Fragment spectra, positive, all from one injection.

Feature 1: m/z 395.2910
395.2907[100] <C22H39N2O4+ precursor>
377.2814[36] <C22H37N2O3+>
359.2705[9] <C22H35N2O2+>
330.2411[5] <C21H32NO2+>
360.2559[4] <C22H34NO3+>
273.1889[4]
245.1923[4] <C17H25O+>
378.2776[3]
87.0919[3] <C4H11N2+>
175.0783[2]
203.1061[2] <C13H15O2+>
255.1740[2]
189.0899[2] <C12H13O2+>
149.1355[2]
163.0765[2] <C10H11O2+>
189.1333[2]
109.1000[1] <C8H13+>
88.0739[1]
Interpretation: Formula C22H38N2O4 ([M+H]+), rings plus double bonds: 5. No structure assigned. tR 4.6 min.

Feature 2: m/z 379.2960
379.2963[100] <C22H39N2O3+ precursor>
361.2857[42] <C22H37N2O2+>
344.2585[10] <C22H34NO2+>
362.2874[6]
341.2475[5]
245.1890[4] <C17H25O+>
273.1863[4]
147.0809[3] <C10H11O+>
163.0757[3] <C10H11O2+>
290.2138[3] <C18H28NO2+>
359.2564[3]
175.0760[2] <C11H11O2+>
151.0763[2] <C9H11O2+>
345.2660[2]
255.1751[2]
123.1175[2] <C9H15+>
161.0962[2] <C11H13O+>
157.1020[1]
Interpretation: Ion C22H39N2O3+, likely [M+H]+ of C22H38N2O3; structure open. (p = 0.79). tR 4.8 min.

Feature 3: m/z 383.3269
365.3159[100] <C22H41N2O2+>
383.3292[30] <C22H43N2O3+ precursor>
348.2896[22] <C22H38NO2+>
366.3188[14]
367.3239[3]
Interpretation: Ion C22H43N2O3+, likely [M+H]+ of C22H42N2O3; structure open. (p = 0.97). tR 4.8 min.

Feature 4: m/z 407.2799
353.2474[100] <C24H33O2+>
389.2702[86] <C24H37O4+>
371.2592[76] <C24H35O3+>
407.2775[76] <C24H39O5+ precursor>
213.1640[29] <C16H21+>
307.2429[26] <C23H31+>
354.2479[19]
243.1381[18]
335.2348[16] <C24H31O+>
325.2488[15]
390.2699[14]
372.2625[12]
197.1338[11] <C15H17+>
199.1488[10] <C15H19+>
119.0862[9] <C9H11+>
171.1151[8]
231.1780[7]
245.1544[7] <C16H21O2+>
Interpretation: C24H38O5, [M+H]+: 3-alpha-7-beta-12-keto or an isomer (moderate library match). CC(CCC(=O)O)C1CCC2C3C(O)CC4CC(O)CCC4(C)C3CC(=O)C12C. Belongs to Lipids and lipid-like molecules > Steroids and steroid derivatives. tR 4.9 min.

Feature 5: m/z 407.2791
407.2791[100] <C24H39O5+ precursor>
389.2701[83] <C24H37O4+>
371.2598[82] <C24H35O3+>
353.2476[70] <C24H33O2+>
390.2713[18]
372.2625[16]
213.1645[15] <C16H21+>
307.2405[14] <C23H31+>
325.2539[13] <C23H33O+>
335.2372[12] <C24H31O+>
354.2513[12]
199.1483[11] <C15H19+>
243.1353[9]
227.1439[8]
343.2607[8] <C23H35O2+>
145.1000[7] <C11H13+>
313.2160[6]
245.1552[6] <C16H21O2+>
Interpretation: C24H38O5, [M+H]+: 3-alpha-7-beta-12-keto or an isomer (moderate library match). CC(CCC(=O)O)C1CCC2C3C(O)CC4CC(O)CCC4(C)C3CC(=O)C12C. tR 4.9 min.

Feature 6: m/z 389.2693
371.2553[100] <C24H35O3+>
355.2621[99]
353.2477[89] <C24H33O2+>
373.2737[75]
389.2679[72] <C24H37O4+ precursor>
159.1167[46] <C12H15+>
343.2618[33] <C23H35O2+>
335.2350[21] <C24H31O+>
195.1427[20]
372.2563[18]
193.1226[18] <C12H17O2+>
374.2802[18]
147.1167[17] <C11H15+>
325.2502[17] <C23H33O+>
119.0858[17] <C9H11+>
354.2502[17]
337.2580[15]
95.0859[15] <C7H11+>
Interpretation: Ion formula C24H37O4+; adduct and structure open. Likely class: Steroids and steroid derivatives. (p = 1.00). tR 4.9 min.

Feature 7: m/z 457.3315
457.3352[100] <C29H45O4+ precursor>
439.3214[73] <C29H43O3+>
205.1577[67] <C14H21O+>
221.1908[44] <C15H25O+>
219.1750[33] <C15H23O+>
337.1758[30]
159.1174[29] <C12H15+>
357.2821[28] <C24H37O2+>
161.1333[26] <C12H17+>
175.1485[21] <C13H19+>
201.1592[20]
173.1336[20] <C13H17+>
203.1805[20] <C15H23+>
393.3177[18] <C28H41O+>
215.1814[18] <C16H23+>
147.1142[17]
145.1009[16] <C11H13+>
440.3202[16]
Interpretation: Best ion formula, uncertain: C29H45O4+. (p = 0.82). tR 5.0 min.

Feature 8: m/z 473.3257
473.3271[100]
455.3139[44] <C29H43O4+>
397.2773[16] <C26H37O3+>
159.1176[16] <C12H15+>
437.3046[14] <C29H41O3+>
199.1471[12] <C15H19+>
173.1328[11] <C13H17+>
187.1479[8] <C14H19+>
97.0656[7] <C6H9O+>
217.1560[7]
456.3242[7]
133.1024[6] <C10H13+>
471.3211[6]
161.1335[6] <C12H17+>
427.3175[6]
175.1475[5] <C13H19+>
119.0847[5] <C9H11+>
457.3249[5]
Interpretation: Ion formula C29H45O5+; adduct and structure open. (p = 1.00). tR 5.0 min.

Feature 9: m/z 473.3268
473.3252[100] <C29H45O5+ precursor>
455.3181[50] <C29H43O4+>
397.2754[19] <C26H37O3+>
456.3203[16]
173.1332[13] <C13H17+>
437.3050[13] <C29H41O3+>
199.1492[12] <C15H19+>
159.1172[9] <C12H15+>
217.1586[9] <C15H21O+>
161.1340[8] <C12H17+>
119.0859[8] <C9H11+>
171.1165[8] <C13H15+>
97.0652[8] <C6H9O+>
133.0999[7]
398.2805[7]
157.0990[6]
145.1018[6] <C11H13+>
121.0997[6]
Interpretation: Ion formula C29H45O5+; adduct and structure open. (p = 1.00). tR 5.1 min.

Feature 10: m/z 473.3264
473.3271[100] <C29H45O5+ precursor>
455.3169[31] <C29H43O4+>
397.2760[12] <C26H37O3+>
97.0647[12] <C6H9O+>
173.1338[11] <C13H17+>
456.3160[10]
159.1165[7] <C12H15+>
437.3102[7]
201.1628[6] <C15H21+>
119.0864[6] <C9H11+>
199.1481[6] <C15H19+>
145.1018[6] <C11H13+>
471.3097[5]
237.1476[5] <C14H21O3+>
217.1569[5]
398.2759[5]
147.1181[5] <C11H15+>
161.1318[5] <C12H17+>
Interpretation: Ion formula C29H45O5+; adduct and structure open. (p = 1.00). tR 5.1 min.

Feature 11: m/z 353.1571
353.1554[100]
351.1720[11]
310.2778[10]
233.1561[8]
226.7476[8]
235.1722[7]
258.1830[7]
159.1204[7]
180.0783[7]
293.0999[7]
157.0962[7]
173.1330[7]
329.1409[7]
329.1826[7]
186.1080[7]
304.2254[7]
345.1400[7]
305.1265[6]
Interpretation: No confident match or formula. tR 5.1 min.

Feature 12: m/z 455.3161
437.3052[100] <C29H41O3+>
455.3176[88] <C29H43O4+ precursor>
409.3111[43] <C28H41O2+>
159.1167[31] <C12H15+>
438.3067[29]
187.1487[29] <C14H19+>
261.1506[26] <C16H21O3+>
175.1506[25]
425.3037[24] <C28H41O3+>
275.1667[21] <C17H23O3+>
289.1805[17] <C18H25O3+>
163.1481[15] <C12H19+>
193.1578[14] <C13H21O+>
145.0998[13]
205.1582[13] <C14H21O+>
189.1639[12] <C14H21+>
343.2217[12]
391.3017[12] <C28H39O+>
Interpretation: Ion formula C29H43O4+; adduct and structure open. (p = 1.00). tR 5.2 min.

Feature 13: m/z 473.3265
473.3268[100] <C29H45O5+ precursor>
455.3158[60] <C29H43O4+>
437.3058[46] <C29H41O3+>
427.3220[44] <C28H43O3+>
409.3105[36] <C28H41O2+>
187.1492[33] <C14H19+>
185.1329[28] <C14H17+>
145.1008[22] <C11H13+>
149.0965[21] <C10H13O+>
173.1315[18] <C13H17+>
159.1178[18] <C12H15+>
119.0856[16] <C9H11+>
233.1543[15] <C15H21O2+>
428.3272[13]
175.1473[12] <C13H19+>
438.3123[12]
456.3309[12]
135.1158[11] <C10H15+>
Interpretation: Ion formula C29H45O5+; adduct and structure open. (p = 1.00). tR 5.2 min.

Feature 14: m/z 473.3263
473.3259[100] <C29H45O5+ precursor>
455.3154[40] <C29H43O4+>
427.3179[38] <C28H43O3+>
437.3057[36] <C29H41O3+>
409.3120[29] <C28H41O2+>
149.0954[15] <C10H13O+>
187.1492[15] <C14H19+>
456.3170[15]
159.1164[15] <C12H15+>
175.1475[14] <C13H19+>
185.1305[14]
135.1172[13] <C10H15+>
419.2969[12] <C29H39O2+>
428.3237[11]
199.1516[11]
145.1007[11] <C11H13+>
119.0855[11] <C9H11+>
245.1550[11] <C16H21O2+>
Interpretation: Ion formula C29H45O5+; adduct and structure open. (p = 1.00). tR 5.2 min.

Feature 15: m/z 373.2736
373.2747[100] <C24H37O3+ precursor>
355.2654[43] <C24H35O2+>
159.1181[9] <C12H15+>
247.1687[9] <C16H23O2+>
211.1470[9] <C16H19+>
261.1833[7] <C17H25O2+>
356.2663[7]
147.1166[7] <C11H15+>
371.2616[6]
145.0999[6]
157.1023[6] <C12H13+>
95.0892[5]
205.1591[4] <C14H21O+>
161.1309[4]
171.1201[4]
175.1122[4] <C12H15O+>
107.0852[4] <C8H11+>
209.1484[4]
Interpretation: Ion formula C24H37O3+; adduct and structure open. Likely class: Steroids and steroid derivatives. Possibly formed in the source. (p = 1.00). tR 5.3 min.

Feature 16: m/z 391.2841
373.2725[100] <C24H37O3+>
355.2609[81] <C24H35O2+>
374.2810[26]
356.2648[21]
133.1009[14] <C10H13+>
159.1178[13] <C12H15+>
147.1161[12] <C11H15+>
213.1632[12] <C16H21+>
391.2875[10] <C24H39O4+ precursor>
161.1329[10] <C12H17+>
389.2708[9]
207.1399[8] <C13H19O2+>
231.1754[8] <C16H23O+>
337.2504[7] <C24H33O+>
121.1028[7]
193.1275[7]
135.1188[7]
223.1683[6] <C14H23O2+>
Interpretation: Ion formula C24H39O4+; adduct and structure open. Likely class: Steroids and steroid derivatives. (p = 1.00). tR 5.3 min.

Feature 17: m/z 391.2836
355.2629[100] <C24H35O2+>
373.2739[90] <C24H37O3+>
374.2760[21]
391.2806[20] <C24H39O4+ precursor>
337.2459[13]
309.2575[13] <C23H33+>
213.1620[11]
327.2665[10] <C23H35O+>
215.1787[10] <C16H23+>
355.2234[9]
121.1022[9] <C9H13+>
133.1022[8] <C10H13+>
356.2617[8]
199.1511[8]
81.0691[7] <C6H9+>
149.1295[7]
119.0830[7]
263.1677[7]
Interpretation: Ion formula C24H39O4+; adduct and structure open. (p = 1.00). tR 5.3 min.

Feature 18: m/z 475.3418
457.3305[100] <C29H45O4+>
439.3190[69] <C29H43O3+>
187.1489[52] <C14H19+>
421.3094[44] <C29H41O2+>
233.1544[37] <C15H21O2+>
475.3421[30] <C29H47O5+ precursor>
173.1321[29] <C13H17+>
201.1620[27]
393.3159[25] <C28H41O+>
175.1477[24] <C13H19+>
199.1483[23] <C15H19+>
189.1639[19] <C14H21+>
458.3348[17]
409.3133[17] <C28H41O2+>
119.0849[17] <C9H11+>
193.1588[16] <C13H21O+>
163.1487[15] <C12H19+>
161.1315[15] <C12H17+>
Interpretation: Ion C29H47O5+, likely [M+H]+ of C29H46O5; structure open. (p = 0.96). tR 5.3 min.

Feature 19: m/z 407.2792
407.2796[100] <C24H39O5+ precursor>
353.2464[37] <C24H33O2+>
343.2634[20] <C23H35O2+>
371.2574[13] <C24H35O3+>
335.2359[12] <C24H31O+>
389.2646[9]
307.2473[7] <C16H35O5+>
133.1000[5] <C10H13+>
131.0841[4]
205.1214[4] <C13H17O2+>
141.0893[4]
163.0733[4]
167.1044[4]
173.1360[4]
185.1364[4]
372.2351[4]
165.1326[4]
223.1535[4] <C10H23O5+>
Interpretation: Ion formula C24H39O5+; adduct and structure open. Likely class: Steroids and steroid derivatives. (p = 1.00). tR 5.4 min.

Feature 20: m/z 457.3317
457.3310[100] <C29H45O4+ precursor>
439.3210[73] <C29H43O3+>
189.1647[32] <C14H21+>
421.3114[22] <C29H41O2+>
427.3204[22] <C28H43O3+>
291.1967[19] <C18H27O3+>
175.1487[18] <C13H19+>
440.3247[18]
187.1473[18] <C14H19+>
163.1491[16] <C12H19+>
411.3268[16] <C28H43O2+>
207.1745[16] <C14H23O+>
393.3139[15] <C28H41O+>
233.1539[14] <C15H21O2+>
185.1329[14] <C14H17+>
173.1315[14] <C13H17+>
203.1814[13] <C15H23+>
159.1181[13] <C12H15+>
Interpretation: Ion formula C29H45O4+; adduct and structure open. (p = 1.00). tR 5.4 min.

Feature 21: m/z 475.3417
439.3246[100] <C29H43O3+>
427.3230[91] <C28H43O3+>
457.3350[74] <C29H45O4+>
173.1337[65] <C13H17+>
161.1317[63] <C12H17+>
189.1626[57] <C14H21+>
409.3076[47] <C28H41O2+>
133.1026[43] <C10H13+>
473.3317[43]
175.1496[41] <C13H19+>
147.1185[40]
119.0849[39] <C9H11+>
455.3127[38]
437.3127[37]
121.1011[33] <C9H13+>
421.3101[30] <C29H41O2+>
187.1475[27] <C14H19+>
223.1403[24]
Interpretation: Best ion formula, uncertain: C29H47O5+. (p = 0.77). tR 5.4 min.

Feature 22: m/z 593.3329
180.1024[100] <C10H14NO2+>
303.1707[71] <C17H23N2O3+>
593.3369[23] <C33H45N4O6+ precursor>
343.1674[12]
181.1039[11]
468.2499[8]
304.1770[7]
124.0756[6] <C7H10NO+>
305.1860[5] <C17H25N2O3+>
344.1667[5] <C23H22NO2+>
469.2518[4]
345.1752[3]
Interpretation: Ion C33H45N4O6+, likely [M+H]+ of C33H44N4O6; structure open. Likely class: Tetrapyrroles and derivatives. (p = 0.99). tR 5.5 min.
Structure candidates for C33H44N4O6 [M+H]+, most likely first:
- Urobilinogen, CCC1=C(C)C(Cc2[nH]c(Cc3[nH]c(CC4NC(=O)C(C)=C4CC)c(C)c3CCC(=O)O)c(CCC(=O)O)c2C)NC1=O (0.57)
- CCC1=C(C)C(Cc2[nH]c(Cc3[nH]c(CC4NC(=O)C(CC)=C4C)c(C)c3CCC(=O)O)c(CCC(=O)O)c2C)NC1=O (0.06)
- something else (0.37)

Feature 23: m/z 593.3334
180.1023[100] <C10H14NO2+>
303.1713[44] <C17H23N2O3+>
304.1729[14]
181.1062[13]
593.3403[9] <C33H45N4O6+ precursor>
305.1847[9]
470.2674[6]
343.1651[5] <C19H23N2O4+>
124.0775[4]
345.1808[3]
344.1756[3]
Interpretation: Ion C33H45N4O6+, likely [M+H]+ of C33H44N4O6; structure open. Likely class: Tetrapyrroles and derivatives. (p = 0.98). tR 5.5 min.
Structure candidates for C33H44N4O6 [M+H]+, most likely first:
- Urobilinogen, CCC1=C(C)C(Cc2[nH]c(Cc3[nH]c(CC4NC(=O)C(C)=C4CC)c(C)c3CCC(=O)O)c(CCC(=O)O)c2C)NC1=O (0.56)
- CCC1=C(C)C(Cc2[nH]c(Cc3[nH]c(CC4NC(=O)C(CC)=C4C)c(C)c3CCC(=O)O)c(CCC(=O)O)c2C)NC1=O (0.06)
- something else (0.38)

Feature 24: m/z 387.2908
369.2778[100] <C25H37O2+>
387.2896[86] <C25H39O3+ precursor>
370.2824[47]
159.1167[36] <C12H15+>
161.1320[23] <C12H17+>
355.2605[20]
147.1192[19]
369.3444[16]
119.0871[15]
337.2495[14]
207.1354[13]
185.1319[12] <C14H17+>
133.1014[12] <C10H13+>
241.2001[12]
309.2604[11] <C23H33+>
199.1531[9]
199.0998[9]
319.2393[9]
Interpretation: Ion formula C25H39O3+; adduct and structure open. Likely class: Steroids and steroid derivatives. (p = 0.99). tR 5.7 min.

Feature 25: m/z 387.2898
387.2898[100] <C25H39O3+ precursor>
369.2790[97] <C25H37O2+>
370.2828[16]
337.2516[15] <C24H33O+>
159.1173[14] <C12H15+>
355.2647[12] <C24H35O2+>
161.1320[11] <C12H17+>
115.0743[9] <C6H11O2+>
147.1156[8]
119.0867[8] <C9H11+>
357.2763[6] <C24H37O2+>
177.1278[6] <C12H17O+>
135.1165[6] <C10H15+>
352.3276[6]
319.2417[6] <C24H31+>
199.1450[5]
369.3485[5]
145.1025[5] <C11H13+>
Interpretation: Ion formula C25H39O3+; adduct and structure open. Likely class: Steroids and steroid derivatives. (p = 1.00). tR 5.8 min.

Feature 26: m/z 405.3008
369.2796[100] <C25H37O2+>
387.2917[81] <C25H39O3+>
159.1183[24] <C12H15+>
337.2544[19] <C24H33O+>
355.2646[16] <C24H35O2+>
388.2958[16]
161.1320[16] <C12H17+>
209.1558[14]
370.2798[14]
357.2813[13] <C24H37O2+>
115.0759[11] <C6H11O2+>
207.1382[11] <C13H19O2+>
177.1285[10] <C12H17O+>
119.0862[10] <C9H11+>
135.1164[9] <C10H15+>
81.0700[9] <C6H9+>
147.1175[9] <C11H15+>
309.2690[9]
Interpretation: Ion C25H41O4+, likely [M+H]+ of C25H40O4; structure open. Likely class: Steroids and steroid derivatives. (p = 0.92). tR 5.8 min.

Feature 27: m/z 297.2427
279.2336[100] <C18H31O2+>
297.2422[59] <C18H33O3+ precursor>
121.1012[38] <C9H13+>
261.2226[29] <C18H29O+>
109.1008[28] <C8H13+>
83.0866[26] <C6H11+>
95.0852[22] <C7H11+>
123.1163[20] <C9H15+>
165.1272[16] <C11H17O+>
179.1453[15]
137.1317[14] <C10H17+>
93.0718[13]
280.2293[10]
286.1656[9]
139.1093[8]
247.1693[8]
161.1331[8] <C12H17+>
81.0712[8] <C6H9+>
Interpretation: Ion formula C18H33O3+; adduct and structure open. (p = 1.00). tR 5.8 min.

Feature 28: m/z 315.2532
279.2329[100] <C18H31O2+>
297.2421[35] <C18H33O3+>
261.2205[28] <C18H29O+>
81.0702[20] <C6H9+>
95.0854[19] <C7H11+>
109.1013[16] <C8H13+>
280.2342[15]
123.1167[14] <C9H15+>
173.1171[12] <C9H17O3+>
243.2129[10] <C18H27+>
121.1012[9] <C9H13+>
137.1313[7] <C10H17+>
179.1418[7]
262.2253[7]
315.2496[7]
298.2444[7]
155.1064[6] <C9H15O2+>
165.1277[6] <C11H17O+>
Interpretation: Ion formula C18H35O4+; adduct and structure open. (p = 1.00). tR 5.8 min.

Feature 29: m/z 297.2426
279.2324[100] <C18H31O2+>
297.2422[93] <C18H33O3+ precursor>
280.2336[36]
261.2217[30] <C18H29O+>
95.0862[26] <C7H11+>
123.1195[19]
161.1290[19]
121.1014[18] <C9H13+>
81.0698[15] <C6H9+>
109.1018[12] <C8H13+>
133.1015[11] <C10H13+>
135.1151[10]
79.0551[10] <C6H7+>
83.0885[10]
209.1542[9] <C13H21O2+>
97.0663[9]
111.1196[9]
248.1491[7]
Interpretation: Ion formula C18H33O3+; adduct and structure open. Possibly formed in the source. (p = 1.00). tR 5.8 min.

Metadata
Organism: Mus musculus
Mass spectrometer: Bruker impact HD (Q-TOF)
Study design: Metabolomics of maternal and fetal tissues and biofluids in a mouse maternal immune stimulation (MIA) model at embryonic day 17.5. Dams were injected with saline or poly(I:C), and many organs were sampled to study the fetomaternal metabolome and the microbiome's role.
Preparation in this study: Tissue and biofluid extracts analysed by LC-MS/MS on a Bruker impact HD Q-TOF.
Time: embryonic day 17.5
Treatment: poly(I:C) (maternal immune stimulation)
Title: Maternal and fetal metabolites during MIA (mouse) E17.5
